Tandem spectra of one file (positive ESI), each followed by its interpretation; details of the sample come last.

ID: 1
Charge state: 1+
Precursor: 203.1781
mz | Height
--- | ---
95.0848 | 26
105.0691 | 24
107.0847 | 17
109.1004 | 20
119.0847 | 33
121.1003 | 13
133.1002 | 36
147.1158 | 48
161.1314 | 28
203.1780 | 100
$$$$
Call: Composition C15H23+; not identified further. tR 458 s.
Peaks: 203.1780 precursor | 161.1314 C12H17+ (C3H6 lost) | 147.1158 C11H15+ (C4H8 lost) | 133.1002 C10H13+ (C5H10 lost) | 121.1003 C9H13+ (C6H10 lost) | 119.0847 C9H11+ (C6H12 lost) | 109.1004 C8H13+ (C7H10 lost) | 107.0847 C8H11+ (C7H12 lost) | 105.0691 C8H9+ (C7H14 lost) | 95.0848 C7H11+

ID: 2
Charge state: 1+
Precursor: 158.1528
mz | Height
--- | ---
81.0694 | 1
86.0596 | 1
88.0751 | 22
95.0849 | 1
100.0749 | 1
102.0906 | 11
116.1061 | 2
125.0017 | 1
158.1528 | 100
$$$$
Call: Likely formula C9H19NO ([M+H]+, ion C9H20NO+). tR 459 s.
Chance of each structure for C9H19NO [M+H]+: 30% Nonanamide, CCCCCCCCC(N)=O | 70% none of these
Peaks: 158.1528 precursor | 116.1061 C6H14NO+ (C3H6 lost) | 102.0906 C5H12NO+ (C4H8 lost) | 100.0749 C5H10NO+ (C4H10 lost) | 88.0751 C4H10NO+ (C5H10 lost)

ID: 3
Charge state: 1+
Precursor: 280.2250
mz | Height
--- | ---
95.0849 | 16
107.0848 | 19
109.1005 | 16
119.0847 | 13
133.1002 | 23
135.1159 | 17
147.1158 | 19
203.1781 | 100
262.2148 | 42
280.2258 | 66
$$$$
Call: Composition C17H30NO2+; not identified further. tR 461 s.
Peaks: 280.2258 precursor | 262.2148 C17H28NO+ (H2O lost) | 203.1781 C15H23+ (C2H7NO2 lost) | 147.1158 C11H15+ | 135.1159 C10H15+ | 133.1002 C10H13+ | 119.0847 C9H11+ | 109.1005 C8H13+ | 107.0848 C8H11+ | 95.0849 C7H11+

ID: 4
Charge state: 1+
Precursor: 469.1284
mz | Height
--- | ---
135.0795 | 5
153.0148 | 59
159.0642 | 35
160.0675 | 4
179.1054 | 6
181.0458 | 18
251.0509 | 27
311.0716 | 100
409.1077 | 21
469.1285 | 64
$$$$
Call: Likely formula C19H26O12 ([M+Na]+, ion C19H26NaO12+). Likely class: Carboxylic acids and derivatives. tR 461 s.
Peaks: 469.1285 precursor | 409.1077 C17H22NaO10+ (C2H4O2 lost) | 311.0716 C12H16NaO8+ | 251.0509 C10H12NaO6+ | 181.0458 C7H10NaO4+ | 179.1054 C11H15O2+ | 159.0642 C7H11O4+ | 153.0148 C5H6NaO4+ | 135.0795 C9H11O+

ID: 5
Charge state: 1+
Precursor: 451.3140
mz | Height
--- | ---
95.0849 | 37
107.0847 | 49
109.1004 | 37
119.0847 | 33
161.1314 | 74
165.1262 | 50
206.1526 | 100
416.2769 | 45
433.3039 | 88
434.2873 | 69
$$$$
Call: Tentative composition C25H43N2O5+. tR 463 s.
Peaks: 434.2873 C25H40NO5+ (NH3 lost) | 433.3039 C25H41N2O4+ (H2O lost) | 416.2769 C25H38NO4+ (H2O + NH3 lost) | 206.1526 C13H20NO+ | 165.1262 C11H17O+ | 161.1314 C12H17+ | 119.0847 C9H11+ | 109.1004 C8H13+ | 107.0847 C8H11+ | 95.0849 C7H11+

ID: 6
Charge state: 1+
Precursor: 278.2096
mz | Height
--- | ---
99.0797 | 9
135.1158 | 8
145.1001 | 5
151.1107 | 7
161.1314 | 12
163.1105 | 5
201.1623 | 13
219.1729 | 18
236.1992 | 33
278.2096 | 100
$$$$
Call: Likely formula C17H27NO2 ([M+H]+, ion C17H28NO2+). tR 464 s.
Peaks: 278.2096 precursor | 236.1992 C15H26NO+ (C2H2O lost) | 219.1729 C15H23O+ (C2H5NO lost) | 201.1623 C15H21+ (C2H7NO2 lost) | 163.1105 C11H15O+ | 161.1314 C12H17+ | 151.1107 C10H15O+ | 145.1001 C11H13+ | 135.1158 C10H15+ | 99.0797 C6H11O+

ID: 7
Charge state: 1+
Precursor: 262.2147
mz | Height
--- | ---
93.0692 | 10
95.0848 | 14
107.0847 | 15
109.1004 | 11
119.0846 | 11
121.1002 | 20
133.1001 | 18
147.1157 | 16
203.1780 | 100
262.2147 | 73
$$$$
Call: Composition C17H28NO+; not identified further. tR 466 s.
Peaks: 262.2147 precursor | 203.1780 C15H23+ (C2H5NO lost) | 147.1157 C11H15+ | 133.1001 C10H13+ | 121.1002 C9H13+ | 119.0846 C9H11+ | 109.1004 C8H13+ | 107.0847 C8H11+ | 95.0848 C7H11+ | 93.0692 C7H9+

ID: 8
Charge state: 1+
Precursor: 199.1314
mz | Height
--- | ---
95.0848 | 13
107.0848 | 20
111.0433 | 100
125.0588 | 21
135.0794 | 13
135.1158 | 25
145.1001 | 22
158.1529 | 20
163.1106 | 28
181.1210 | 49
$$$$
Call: Composition C11H19O3+; not identified further. tR 469 s.
Peaks: 181.1210 C11H17O2+ (H2O lost) | 163.1106 C11H15O+ (2 H2O lost) | 145.1001 C11H13+ (3 H2O lost) | 135.1158 C10H15+ (CH2O2 + H2O lost) | 135.0794 C9H11O+ (C2H8O2 lost) | 125.0588 C7H9O2+ (C4H10O lost) | 111.0433 C6H7O2+ (C5H12O lost) | 107.0848 C8H11+ (C3H8O3 lost) | 95.0848 C7H11+

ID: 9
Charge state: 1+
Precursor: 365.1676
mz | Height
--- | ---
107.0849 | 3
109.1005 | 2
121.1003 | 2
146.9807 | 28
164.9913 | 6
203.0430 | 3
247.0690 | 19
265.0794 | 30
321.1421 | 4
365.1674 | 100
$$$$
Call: Likely formula C14H31O7P ([M+Na]+, ion C14H31NaO7P+). Likely class: Organic phosphoric acids and derivatives. tR 472 s.
Chance of each structure for C14H31O7P [M+Na]+: 47% bis(2-butoxyethyl) 2-hydroxyethyl phosphate, CCCCOCCOP(=O)(OCCO)OCCOCCCC | 53% none of these
Peaks: 365.1674 precursor | 321.1421 C12H27NaO6P+ (C2H4O lost) | 265.0794 C8H19NaO6P+ | 247.0690 C8H17NaO5P+ | 203.0430 C6H13NaO4P+ | 164.9913 C2H7NaO5P+ | 146.9807 C2H5NaO4P+ | 121.1003 C9H13+ | 109.1005 C8H13+ | 107.0849 C8H11+

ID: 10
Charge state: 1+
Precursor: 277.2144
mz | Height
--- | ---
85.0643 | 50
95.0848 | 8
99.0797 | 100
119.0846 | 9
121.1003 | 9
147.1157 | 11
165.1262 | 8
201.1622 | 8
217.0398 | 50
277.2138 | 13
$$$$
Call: Composition C18H29O2+; not identified further. tR 472 s.
Peaks: 277.2138 precursor | 201.1622 C15H21+ (C3H8O2 lost) | 165.1262 C11H17O+ | 147.1157 C11H15+ | 121.1003 C9H13+ | 119.0846 C9H11+ | 99.0797 C6H11O+ | 95.0848 C7H11+ | 85.0643 C5H9O+

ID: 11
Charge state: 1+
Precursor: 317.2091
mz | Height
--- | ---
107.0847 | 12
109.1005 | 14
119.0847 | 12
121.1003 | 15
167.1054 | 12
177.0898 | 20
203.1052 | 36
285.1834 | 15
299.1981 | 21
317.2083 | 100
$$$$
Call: Composition C20H29O3+; not identified further. tR 473 s.
Peaks: 317.2083 precursor | 299.1981 C20H27O2+ (H2O lost) | 285.1834 C19H25O2+ (CH4O lost) | 203.1052 C13H15O2+ | 177.0898 C11H13O2+ | 167.1054 C10H15O2+ | 121.1003 C9H13+ | 119.0847 C9H11+ | 109.1005 C8H13+ | 107.0847 C8H11+

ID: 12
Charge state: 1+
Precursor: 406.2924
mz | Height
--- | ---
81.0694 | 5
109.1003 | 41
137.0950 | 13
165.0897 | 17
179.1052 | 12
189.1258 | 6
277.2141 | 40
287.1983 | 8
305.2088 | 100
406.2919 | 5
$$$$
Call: Composition C24H40NO4+; not identified further. tR 474 s.
Peaks: 406.2919 precursor | 305.2088 C19H29O3+ | 287.1983 C19H27O2+ | 277.2141 C18H29O2+ | 189.1258 C13H17O+ | 179.1052 C11H15O2+ | 165.0897 C10H13O2+ | 137.0950 C9H13O+ | 109.1003 C8H13+ | 81.0694 C6H9+

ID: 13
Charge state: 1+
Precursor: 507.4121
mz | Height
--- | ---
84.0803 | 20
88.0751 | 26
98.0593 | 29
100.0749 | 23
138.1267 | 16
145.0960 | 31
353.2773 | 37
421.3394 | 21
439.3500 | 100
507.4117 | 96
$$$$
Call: Composition C30H55N2O4+; not identified further. tR 475 s.
Peaks: 507.4117 precursor | 439.3500 C25H47N2O4+ (C5H8 lost) | 421.3394 C25H45N2O3+ (C5H10O lost) | 353.2773 C20H37N2O3+ | 145.0960 C6H13N2O2+ | 138.1267 C9H16N+ | 100.0749 C5H10NO+ | 98.0593 C5H8NO+ | 88.0751 C4H10NO+ | 84.0803 C5H10N+

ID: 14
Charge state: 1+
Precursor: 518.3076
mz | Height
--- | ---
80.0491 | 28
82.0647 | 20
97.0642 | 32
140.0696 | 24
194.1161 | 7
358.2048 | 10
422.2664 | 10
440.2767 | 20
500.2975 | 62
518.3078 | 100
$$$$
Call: Composition C29H44NO7+; not identified further. tR 476 s.
Peaks: 518.3078 precursor | 500.2975 C29H42NO6+ (H2O lost) | 440.2767 C27H38NO4+ (C2H6O3 lost) | 422.2664 C27H36NO3+ (C2H8O4 lost) | 194.1161 C11H16NO2+ | 140.0696 C7H10NO2+ | 97.0642 C6H9O+ | 82.0647 C5H8N+ | 80.0491 C5H6N+

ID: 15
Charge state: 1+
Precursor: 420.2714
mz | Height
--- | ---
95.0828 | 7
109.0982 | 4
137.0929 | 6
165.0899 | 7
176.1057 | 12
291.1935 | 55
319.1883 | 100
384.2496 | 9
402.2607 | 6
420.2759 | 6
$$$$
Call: Composition C24H38NO5+; not identified further. tR 481 s.
Peaks: 420.2759 precursor | 402.2607 C24H36NO4+ (H2O lost) | 384.2496 C24H34NO3+ (2 H2O lost) | 319.1883 C19H27O4+ | 291.1935 C18H27O3+ | 176.1057 C11H14NO+ | 165.0899 C10H13O2+

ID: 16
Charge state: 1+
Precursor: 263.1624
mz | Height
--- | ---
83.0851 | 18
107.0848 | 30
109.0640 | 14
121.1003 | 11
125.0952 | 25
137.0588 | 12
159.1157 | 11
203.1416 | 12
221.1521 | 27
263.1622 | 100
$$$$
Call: Composition C16H23O3+; not identified further. tR 482 s.
Peaks: 263.1622 precursor | 221.1521 C14H21O2+ (C2H2O lost) | 203.1416 C14H19O+ (C2H4O2 lost) | 159.1157 C12H15+ | 137.0588 C8H9O2+ | 125.0952 C8H13O+ | 121.1003 C9H13+ | 109.0640 C7H9O+ | 107.0848 C8H11+ | 83.0851 C6H11+

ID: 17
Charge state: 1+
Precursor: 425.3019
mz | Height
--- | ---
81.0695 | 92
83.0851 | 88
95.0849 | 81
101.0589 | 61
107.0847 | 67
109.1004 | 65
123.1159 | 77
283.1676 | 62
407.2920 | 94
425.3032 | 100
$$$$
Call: Composition C28H41O3+; not identified further. tR 485 s.
Peaks: 425.3032 precursor | 407.2920 C28H39O2+ (H2O lost) | 283.1676 C19H23O2+ | 123.1159 C9H15+ | 109.1004 C8H13+ | 107.0847 C8H11+ | 101.0589 C5H9O2+ | 95.0849 C7H11+ | 83.0851 C6H11+ | 81.0695 C6H9+

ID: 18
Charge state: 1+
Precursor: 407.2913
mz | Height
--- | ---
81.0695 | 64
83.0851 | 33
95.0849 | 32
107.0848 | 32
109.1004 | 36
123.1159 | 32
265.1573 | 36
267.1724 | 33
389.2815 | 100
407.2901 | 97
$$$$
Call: Tentative composition C28H39O2+. Co-elutes with scan 17, which gives this ion as a fragment: possibly formed in the source. tR 486 s.
Peaks: 407.2901 precursor | 389.2815 C28H37O+ (H2O lost) | 267.1724 C19H23O+ | 265.1573 C19H21O+ | 123.1159 C9H15+ | 109.1004 C8H13+ | 107.0848 C8H11+ | 95.0849 C7H11+ | 83.0851 C6H11+ | 81.0695 C6H9+

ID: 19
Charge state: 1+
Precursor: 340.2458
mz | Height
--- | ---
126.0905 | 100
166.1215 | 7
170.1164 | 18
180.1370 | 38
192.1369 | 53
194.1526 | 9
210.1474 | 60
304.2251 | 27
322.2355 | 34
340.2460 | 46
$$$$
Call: Likely formula C19H33NO4 ([M+H]+, ion C19H34NO4+). tR 486 s.
Peaks: 340.2460 precursor | 322.2355 C19H32NO3+ (H2O lost) | 304.2251 C19H30NO2+ (2 H2O lost) | 210.1474 C12H20NO2+ | 194.1526 C12H20NO+ | 192.1369 C12H18NO+ | 180.1370 C11H18NO+ | 170.1164 C9H16NO2+ | 166.1215 C10H16NO+ | 126.0905 C7H12NO+

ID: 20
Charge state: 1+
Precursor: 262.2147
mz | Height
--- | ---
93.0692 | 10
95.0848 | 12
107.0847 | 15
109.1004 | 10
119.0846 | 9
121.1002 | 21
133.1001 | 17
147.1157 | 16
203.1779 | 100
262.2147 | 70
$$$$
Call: Composition C17H28NO+; not identified further. tR 486 s.
Peaks: 262.2147 precursor | 203.1779 C15H23+ (C2H5NO lost) | 147.1157 C11H15+ | 133.1001 C10H13+ | 121.1002 C9H13+ | 119.0846 C9H11+ | 109.1004 C8H13+ | 107.0847 C8H11+ | 95.0848 C7H11+ | 93.0692 C7H9+

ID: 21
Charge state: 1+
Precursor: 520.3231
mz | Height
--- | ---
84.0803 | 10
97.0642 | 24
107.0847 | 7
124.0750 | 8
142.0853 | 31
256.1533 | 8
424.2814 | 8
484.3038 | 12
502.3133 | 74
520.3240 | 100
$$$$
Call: Composition C29H46NO7+; not identified further. tR 488 s.
Peaks: 520.3240 precursor | 502.3133 C29H44NO6+ (H2O lost) | 484.3038 C29H42NO5+ (2 H2O lost) | 424.2814 C27H38NO3+ (C2H8O4 lost) | 256.1533 C13H22NO4+ | 142.0853 C7H12NO2+ | 124.0750 C7H10NO+ | 107.0847 C8H11+ | 97.0642 C6H9O+ | 84.0803 C5H10N+

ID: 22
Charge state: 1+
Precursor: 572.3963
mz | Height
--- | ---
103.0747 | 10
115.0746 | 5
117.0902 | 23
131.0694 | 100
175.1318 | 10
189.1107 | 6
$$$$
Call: Likely formula C27H54O11 ([M+NH4]+, ion C27H58NO11+). Likely class: Organooxygen compounds. tR 488 s.
Chance of each structure for C27H54O11 [M+NH4]+: 21% CC(O)COC(C)COC(C)COC(C)COC(C)COC(C)COC(C)COC(C)COC(C)C(=O)O (in silico) | 6% CC(O)COC(C)COC(C)COC(C)C(=O)OC(C)COC(C)COC(C)COC(C)COC(C)CO | 4% CC(O)COC(C)COC(C)COC(C)COC(C)COC(C)COC(C)COC(C)COCCC(=O)O | 69% none of these
Peaks: 189.1107 C9H17O4+ | 175.1318 C9H19O3+ | 131.0694 C6H11O3+ | 117.0902 C6H13O2+ | 115.0746 C6H11O2+ | 103.0747 C5H11O2+

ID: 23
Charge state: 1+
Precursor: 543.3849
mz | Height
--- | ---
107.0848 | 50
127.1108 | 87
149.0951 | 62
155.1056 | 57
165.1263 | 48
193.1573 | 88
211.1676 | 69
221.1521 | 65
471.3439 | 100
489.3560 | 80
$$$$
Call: Likely formula C30H54O8 ([M+H]+, ion C30H55O8+). Likely class: Prenol lipids. tR 489 s.
Peaks: 471.3439 C30H47O4+ (H8O4 lost) | 221.1521 C14H21O2+ | 211.1676 C13H23O2+ | 193.1573 C13H21O+ | 165.1263 C11H17O+ | 155.1056 C9H15O2+ | 149.0951 C10H13O+ | 127.1108 C8H15O+ | 107.0848 C8H11+

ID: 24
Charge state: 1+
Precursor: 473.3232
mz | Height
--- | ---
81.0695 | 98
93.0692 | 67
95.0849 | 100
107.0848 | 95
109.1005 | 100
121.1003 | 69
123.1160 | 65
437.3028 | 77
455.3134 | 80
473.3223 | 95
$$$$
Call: Composition C29H45O5+; not identified further. tR 491 s.
Peaks: 473.3223 precursor | 455.3134 C29H43O4+ (H2O lost) | 437.3028 C29H41O3+ (2 H2O lost) | 123.1160 C9H15+ | 121.1003 C9H13+ | 109.1005 C8H13+ | 107.0848 C8H11+ | 95.0849 C7H11+ | 93.0692 C7H9+ | 81.0695 C6H9+

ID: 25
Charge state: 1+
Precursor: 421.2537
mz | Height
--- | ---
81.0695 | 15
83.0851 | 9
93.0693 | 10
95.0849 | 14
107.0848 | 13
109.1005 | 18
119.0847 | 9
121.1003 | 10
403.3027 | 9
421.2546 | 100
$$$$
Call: Likely formula C22H38O6 ([M+Na]+, ion C22H38NaO6+). This ion alone may not settle the call. tR 492 s.
Peaks: 421.2546 precursor | 121.1003 C9H13+ | 119.0847 C9H11+ | 109.1005 C8H13+ | 107.0848 C8H11+ | 95.0849 C7H11+ | 93.0693 C7H9+ | 83.0851 C6H11+ | 81.0695 C6H9+

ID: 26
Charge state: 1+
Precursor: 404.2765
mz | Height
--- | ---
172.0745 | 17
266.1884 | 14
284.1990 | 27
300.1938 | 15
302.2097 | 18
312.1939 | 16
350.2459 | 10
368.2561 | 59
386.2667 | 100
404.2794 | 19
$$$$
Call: Likely formula C24H37NO4 ([M+H]+, ion C24H38NO4+). tR 493 s.
Peaks: 404.2794 precursor | 386.2667 C24H36NO3+ (H2O lost) | 368.2561 C24H34NO2+ (2 H2O lost) | 350.2459 C24H32NO+ (3 H2O lost) | 302.2097 C19H28NO2+ | 300.1938 C19H26NO2+ | 284.1990 C19H26NO+ | 172.0745 C11H10NO+

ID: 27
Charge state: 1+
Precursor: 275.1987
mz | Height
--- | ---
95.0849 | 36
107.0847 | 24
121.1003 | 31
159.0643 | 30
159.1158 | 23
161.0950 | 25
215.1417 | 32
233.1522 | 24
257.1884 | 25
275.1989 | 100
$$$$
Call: Composition C18H27O2+; not identified further. tR 493 s.
Peaks: 275.1989 precursor | 257.1884 C18H25O+ (H2O lost) | 233.1522 C15H21O2+ (C3H6 lost) | 215.1417 C15H19O+ (C3H8O lost) | 161.0950 C11H13O+ | 159.1158 C12H15+ | 121.1003 C9H13+ | 107.0847 C8H11+ | 95.0849 C7H11+

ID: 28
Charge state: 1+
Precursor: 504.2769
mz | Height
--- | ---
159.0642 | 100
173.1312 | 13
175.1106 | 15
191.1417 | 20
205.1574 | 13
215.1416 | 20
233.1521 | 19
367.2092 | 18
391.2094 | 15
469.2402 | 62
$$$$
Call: Likely formula C24H38O10 ([M+NH4]+, ion C24H42NO10+). tR 494 s.
Peaks: 469.2402 C24H37O9+ (H2O + NH3 lost) | 391.2094 C22H31O6+ | 367.2092 C20H31O6+ | 233.1521 C15H21O2+ | 215.1416 C15H19O+ | 205.1574 C14H21O+ | 191.1417 C13H19O+ | 175.1106 C12H15O+ | 173.1312 C13H17+ | 159.0642 C7H11O4+

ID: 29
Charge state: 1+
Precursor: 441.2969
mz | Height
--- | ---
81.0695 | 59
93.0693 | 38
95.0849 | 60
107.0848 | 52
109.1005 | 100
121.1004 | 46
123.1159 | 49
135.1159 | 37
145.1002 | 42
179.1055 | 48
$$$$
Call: Composition C28H41O4+; not identified further. tR 494 s.
Peaks: 179.1055 C11H15O2+ | 145.1002 C11H13+ | 135.1159 C10H15+ | 123.1159 C9H15+ | 121.1004 C9H13+ | 109.1005 C8H13+ | 107.0848 C8H11+ | 95.0849 C7H11+ | 93.0693 C7H9+ | 81.0695 C6H9+

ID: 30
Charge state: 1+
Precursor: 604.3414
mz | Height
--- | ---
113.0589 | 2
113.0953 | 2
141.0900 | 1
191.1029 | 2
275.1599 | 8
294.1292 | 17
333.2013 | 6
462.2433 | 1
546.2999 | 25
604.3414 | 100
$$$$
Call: Composition C31H51NNaO9+; not identified further. This ion alone may not settle the call. tR 496 s.
Peaks: 604.3414 precursor | 546.2999 C28H45NNaO8+ (C3H6O lost) | 462.2433 C23H37NNaO7+ | 333.2013 C18H30NaO4+ | 294.1292 C13H21NNaO5+ | 275.1599 C15H24NaO3+ | 191.1029 C10H16NaO2+ | 141.0900 C8H13O2+ | 113.0953 C7H13O+ | 113.0589 C6H9O2+

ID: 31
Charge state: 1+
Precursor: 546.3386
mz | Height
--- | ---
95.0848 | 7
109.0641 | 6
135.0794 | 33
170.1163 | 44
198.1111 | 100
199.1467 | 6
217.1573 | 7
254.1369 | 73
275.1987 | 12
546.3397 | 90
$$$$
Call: Level 4: C31H48NO7+. tR 496 s.
Peaks: 546.3397 precursor | 275.1987 C18H27O2+ | 254.1369 C13H20NO4+ | 217.1573 C15H21O+ | 199.1467 C15H19+ | 198.1111 C10H16NO3+ | 170.1163 C9H16NO2+ | 135.0794 C9H11O+ | 109.0641 C7H9O+ | 95.0848 C7H11+

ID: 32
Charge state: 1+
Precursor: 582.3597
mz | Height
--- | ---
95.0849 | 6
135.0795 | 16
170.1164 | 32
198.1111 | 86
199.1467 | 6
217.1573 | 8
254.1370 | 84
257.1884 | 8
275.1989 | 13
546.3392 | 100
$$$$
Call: Composition C31H52NO9+; not identified further. tR 497 s.
Peaks: 546.3392 C31H48NO7+ (2 H2O lost) | 275.1989 C18H27O2+ | 257.1884 C18H25O+ | 254.1370 C13H20NO4+ | 217.1573 C15H21O+ | 199.1467 C15H19+ | 198.1111 C10H16NO3+ | 170.1164 C9H16NO2+ | 135.0795 C9H11O+ | 95.0849 C7H11+

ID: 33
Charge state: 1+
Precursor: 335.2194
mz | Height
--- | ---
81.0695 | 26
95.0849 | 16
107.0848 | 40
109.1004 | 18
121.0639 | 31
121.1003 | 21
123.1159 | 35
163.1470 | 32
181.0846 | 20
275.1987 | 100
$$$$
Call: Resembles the [M+H-2H2O]+ spectrum of FA 18:2;O3 (m/z 293.2111); the precursor differs by +C2H2O. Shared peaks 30, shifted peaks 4. Ion formula C20H31O4+. Probably an acetyl group added; the site is not known. The link is tentative. tR 497 s.
Peaks: 275.1987 C18H27O2+ (C2H4O2 lost) | 123.1159 C9H15+ | 121.1003 C9H13+ | 121.0639 C8H9O+ | 109.1004 C8H13+ | 107.0848 C8H11+ | 95.0849 C7H11+ | 81.0695 C6H9+

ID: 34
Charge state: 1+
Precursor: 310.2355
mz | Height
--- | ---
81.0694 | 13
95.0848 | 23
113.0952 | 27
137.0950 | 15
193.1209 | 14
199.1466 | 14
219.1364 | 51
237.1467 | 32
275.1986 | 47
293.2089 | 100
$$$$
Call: Likely formula C18H28O3 ([M+NH4]+, ion C18H32NO3+). tR 499 s.
Peaks: 293.2089 C18H29O3+ (NH3 lost) | 275.1986 C18H27O2+ (H2O + NH3 lost) | 237.1467 C14H21O3+ (C4H11N lost) | 199.1466 C15H19+ | 193.1209 C12H17O2+ | 137.0950 C9H13O+ | 113.0952 C7H13O+ | 95.0848 C7H11+ | 81.0694 C6H9+

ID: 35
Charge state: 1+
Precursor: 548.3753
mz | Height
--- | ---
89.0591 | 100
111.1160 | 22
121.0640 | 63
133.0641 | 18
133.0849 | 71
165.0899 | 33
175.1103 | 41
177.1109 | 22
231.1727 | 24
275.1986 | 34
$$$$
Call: Likely formula C28H50O9 ([M+NH4]+, ion C28H54NO9+). tR 500 s.
Peaks: 275.1986 C18H27O2+ | 231.1727 C16H23O+ | 177.1109 C8H17O4+ | 175.1103 C12H15O+ | 165.0899 C10H13O2+ | 133.0849 C6H13O3+ | 133.0641 C9H9O+ | 121.0640 C8H9O+ | 111.1160 C8H15+ | 89.0591 C4H9O2+

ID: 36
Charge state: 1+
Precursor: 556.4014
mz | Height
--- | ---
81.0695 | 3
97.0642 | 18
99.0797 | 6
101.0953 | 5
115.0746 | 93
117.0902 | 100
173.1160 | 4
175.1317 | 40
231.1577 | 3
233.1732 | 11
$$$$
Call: Likely formula C27H54O10 ([M+NH4]+, ion C27H58NO10+). tR 502 s.
Peaks: 233.1732 C12H25O4+ | 175.1317 C9H19O3+ | 173.1160 C9H17O3+ | 117.0902 C6H13O2+ | 115.0746 C6H11O2+ | 101.0953 C6H13O+ | 99.0797 C6H11O+ | 97.0642 C6H9O+

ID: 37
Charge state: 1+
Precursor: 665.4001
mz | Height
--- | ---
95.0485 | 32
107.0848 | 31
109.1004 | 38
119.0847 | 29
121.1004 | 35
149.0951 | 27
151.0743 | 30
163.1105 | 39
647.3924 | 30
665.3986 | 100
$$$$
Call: Formula C40H56O8 ([M+H]+), rings plus double bonds: 13. No structure assigned. tR 502 s.
Peaks: 665.3986 precursor | 163.1105 C11H15O+ | 151.0743 C9H11O2+ | 149.0951 C10H13O+ | 121.1004 C9H13+ | 119.0847 C9H11+ | 109.1004 C8H13+ | 107.0848 C8H11+ | 95.0485 C6H7O+

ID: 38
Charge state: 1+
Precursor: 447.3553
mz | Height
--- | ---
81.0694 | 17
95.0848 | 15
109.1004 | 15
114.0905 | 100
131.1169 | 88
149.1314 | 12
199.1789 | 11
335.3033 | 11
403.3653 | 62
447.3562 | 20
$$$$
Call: Likely formula C27H46N2O3 ([M+H]+, ion C27H47N2O3+). Likely class: Prenol lipids. tR 503 s.
Peaks: 447.3562 precursor | 403.3653 C26H47N2O+ (CO2 lost) | 335.3033 C21H39N2O+ | 199.1789 C11H23N2O+ | 149.1314 C11H17+ | 131.1169 C6H15N2O+ | 114.0905 C6H12NO+ | 109.1004 C8H13+ | 95.0848 C7H11+ | 81.0694 C6H9+

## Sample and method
Source given for the study: environmental samples
Mass spectrometer: Q Exactive
Material: sea spray aerosol
Setting: BEAST 2018 mesocosm experiment
Bloom: 1
Study: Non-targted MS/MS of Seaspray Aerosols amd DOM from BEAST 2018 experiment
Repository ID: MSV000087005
